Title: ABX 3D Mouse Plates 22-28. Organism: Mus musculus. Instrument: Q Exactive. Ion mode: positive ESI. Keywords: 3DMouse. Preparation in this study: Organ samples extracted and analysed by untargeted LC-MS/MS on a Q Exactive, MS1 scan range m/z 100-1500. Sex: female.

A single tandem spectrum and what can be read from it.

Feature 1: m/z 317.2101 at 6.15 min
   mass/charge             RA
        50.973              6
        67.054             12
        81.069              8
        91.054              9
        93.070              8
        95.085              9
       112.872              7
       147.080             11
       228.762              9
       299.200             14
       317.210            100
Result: Fragments: 299.200 C20H27O2+, 147.080 C10H11O+, 95.085 C7H11+, 67.054 C5H7+. The ion is C20H29O3+.
